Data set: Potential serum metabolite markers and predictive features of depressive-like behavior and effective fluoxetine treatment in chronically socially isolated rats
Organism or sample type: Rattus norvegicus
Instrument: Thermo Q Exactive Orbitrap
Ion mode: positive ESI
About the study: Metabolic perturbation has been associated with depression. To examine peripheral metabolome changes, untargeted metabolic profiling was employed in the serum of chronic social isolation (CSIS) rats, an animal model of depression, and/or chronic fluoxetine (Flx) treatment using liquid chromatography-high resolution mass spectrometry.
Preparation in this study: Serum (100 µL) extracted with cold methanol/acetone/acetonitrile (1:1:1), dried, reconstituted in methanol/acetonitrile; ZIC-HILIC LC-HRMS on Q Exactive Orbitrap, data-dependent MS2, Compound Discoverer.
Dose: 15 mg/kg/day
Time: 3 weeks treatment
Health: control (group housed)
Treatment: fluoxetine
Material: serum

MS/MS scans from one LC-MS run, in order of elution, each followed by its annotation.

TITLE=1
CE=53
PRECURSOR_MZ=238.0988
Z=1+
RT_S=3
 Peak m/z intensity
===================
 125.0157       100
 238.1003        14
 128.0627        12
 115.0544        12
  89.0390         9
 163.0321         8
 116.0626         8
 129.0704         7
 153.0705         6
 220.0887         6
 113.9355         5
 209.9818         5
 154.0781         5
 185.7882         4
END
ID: The ion is C13H17ClNO+. Class: Benzene and substituted derivatives. (p = 1.00).
Peaks: 89.0390 C7H5+ | 115.0544 C9H7+ | 125.0157 C7H6Cl+ | 128.0627 C10H8+• | 129.0704 C10H9+ | 163.0321 C10H8Cl+ (C3H9NO lost) | 220.0887 C13H15ClN+ (H2O lost) | 238.1003 precursor

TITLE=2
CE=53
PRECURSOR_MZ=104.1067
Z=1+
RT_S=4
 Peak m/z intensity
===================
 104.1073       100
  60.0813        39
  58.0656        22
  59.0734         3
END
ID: [M]+ of C5H14NO: Choline, C[N+](C)(C)CCO. Class: Organonitrogen compounds. (p = 0.92).
Possible structures for C5H14NO [M]+ (probability): Choline, C[N+](C)(C)CCO: 92% | other: 8%
Peaks: 58.0656 C3H8N+ dimethyliminium | 60.0813 C3H10N+ protonated trimethylamine | 104.1073 precursor

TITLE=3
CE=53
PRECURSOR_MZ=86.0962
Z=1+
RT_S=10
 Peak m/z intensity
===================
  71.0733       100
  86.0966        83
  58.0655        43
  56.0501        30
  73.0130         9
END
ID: The ion is C5H12N+. Class: Organonitrogen compounds. (p = 1.00).
Peaks: 56.0501 C3H6N+ (C2H6 lost) | 58.0655 C3H8N+ (C2H4 lost) | 86.0966 precursor

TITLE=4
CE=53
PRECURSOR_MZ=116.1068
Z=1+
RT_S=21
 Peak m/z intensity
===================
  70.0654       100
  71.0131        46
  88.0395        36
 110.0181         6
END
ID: The ion is C6H14NO+. (p = 1.00).
Peaks: 70.0654 C4H8N+ (C2H6O lost)

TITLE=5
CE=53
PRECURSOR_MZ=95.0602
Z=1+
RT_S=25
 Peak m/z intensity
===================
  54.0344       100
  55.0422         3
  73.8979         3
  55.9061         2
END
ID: The ion is C5H7N2+. (p = 0.98).
Peaks: 54.0344 C3H4N+ (C2H3N lost)

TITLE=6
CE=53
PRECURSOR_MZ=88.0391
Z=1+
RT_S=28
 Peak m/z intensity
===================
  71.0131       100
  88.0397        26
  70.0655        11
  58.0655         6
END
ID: The ion is C3H6NO2+. (p = 1.00).
Peaks: 71.0131 C3H3O2+ (NH3 lost) | 88.0397 precursor

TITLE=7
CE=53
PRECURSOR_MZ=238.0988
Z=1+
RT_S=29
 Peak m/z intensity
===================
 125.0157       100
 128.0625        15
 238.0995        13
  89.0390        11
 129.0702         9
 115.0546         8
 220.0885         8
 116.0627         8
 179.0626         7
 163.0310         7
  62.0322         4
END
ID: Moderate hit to Ketamine, CNC1(c2ccccc2Cl)CCCCC1=O; C13H16ClNO as [M+H]+. The formula is firmer than the structure. Belongs to Benzenoids > Benzene and substituted derivatives.
Peaks: 89.0390 C7H5+ | 115.0546 C9H7+ | 125.0157 C7H6Cl+ | 128.0625 C10H8+• | 129.0702 C10H9+ | 163.0310 C10H8Cl+ (C3H9NO lost) | 238.0995 precursor

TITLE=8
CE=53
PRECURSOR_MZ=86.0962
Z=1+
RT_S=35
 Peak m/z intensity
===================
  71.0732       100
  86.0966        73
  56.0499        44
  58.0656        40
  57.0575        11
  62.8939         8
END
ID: The ion is C5H12N+. Class: Organonitrogen compounds. (p = 1.00).
Peaks: 56.0499 C3H6N+ (C2H6 lost) | 58.0656 C3H8N+ (C2H4 lost) | 86.0966 precursor

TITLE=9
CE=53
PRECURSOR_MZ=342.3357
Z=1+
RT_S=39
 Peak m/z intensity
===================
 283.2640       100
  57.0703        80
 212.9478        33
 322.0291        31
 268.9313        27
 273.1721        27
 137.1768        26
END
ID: The ion is C21H44NO2+. (p = 0.93).
Possible structures for C21H44NO2 [M]+ (probability): hexadecanoylcholine, CCCCCCCCCCCCCCCC(=O)OCC[N+](C)(C)C: 12% | other: 88%
Peaks: 57.0703 C4H9+ | 283.2640 C18H35O2+ (C3H9N lost)

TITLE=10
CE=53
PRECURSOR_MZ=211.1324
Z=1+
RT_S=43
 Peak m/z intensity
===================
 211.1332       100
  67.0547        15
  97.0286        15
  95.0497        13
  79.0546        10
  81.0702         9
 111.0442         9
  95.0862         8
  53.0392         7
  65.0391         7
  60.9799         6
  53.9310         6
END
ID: The ion is C12H19O3+. Class: Pyrans. (p = 1.00).
Peaks: 53.0392 C4H5+ | 65.0391 C5H5+ | 67.0547 C5H7+ | 79.0546 C6H7+ | 81.0702 C6H9+ | 95.0497 C6H7O+ | 95.0862 C7H11+ | 97.0286 C5H5O2+ | 111.0442 C6H7O2+ | 211.1332 precursor

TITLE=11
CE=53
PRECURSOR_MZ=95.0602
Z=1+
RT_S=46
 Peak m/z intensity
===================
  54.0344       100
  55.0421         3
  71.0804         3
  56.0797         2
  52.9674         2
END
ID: The ion is C5H7N2+. (p = 0.98).
Peaks: 54.0344 C3H4N+ (C2H3N lost)

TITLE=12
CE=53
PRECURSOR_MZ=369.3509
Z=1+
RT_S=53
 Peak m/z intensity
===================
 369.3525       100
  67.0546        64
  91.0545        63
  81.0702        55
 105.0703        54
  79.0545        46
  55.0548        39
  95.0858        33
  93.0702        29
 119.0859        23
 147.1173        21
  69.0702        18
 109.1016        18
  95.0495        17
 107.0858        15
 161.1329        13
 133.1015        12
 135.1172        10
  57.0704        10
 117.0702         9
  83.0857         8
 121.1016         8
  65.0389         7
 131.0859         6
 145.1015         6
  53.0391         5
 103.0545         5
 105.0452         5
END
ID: The ion is C27H45+. (p = 0.98).
Peaks: 53.0391 C4H5+ | 55.0548 C4H7+ | 57.0704 C4H9+ | 65.0389 C5H5+ | 67.0546 C5H7+ | 69.0702 C5H9+ | 79.0545 C6H7+ | 81.0702 C6H9+ | 83.0857 C6H11+ | 91.0545 C7H7+ | 93.0702 C7H9+ | 95.0858 C7H11+ | 103.0545 C8H7+ | 105.0703 C8H9+ | 107.0858 C8H11+ | 109.1016 C8H13+ | 117.0702 C9H9+ | 119.0859 C9H11+ | 121.1016 C9H13+ | 131.0859 C10H11+ | 133.1015 C10H13+ | 135.1172 C10H15+ | 145.1015 C11H13+ | 147.1173 C11H15+ | 161.1329 C12H17+ | 369.3525 precursor
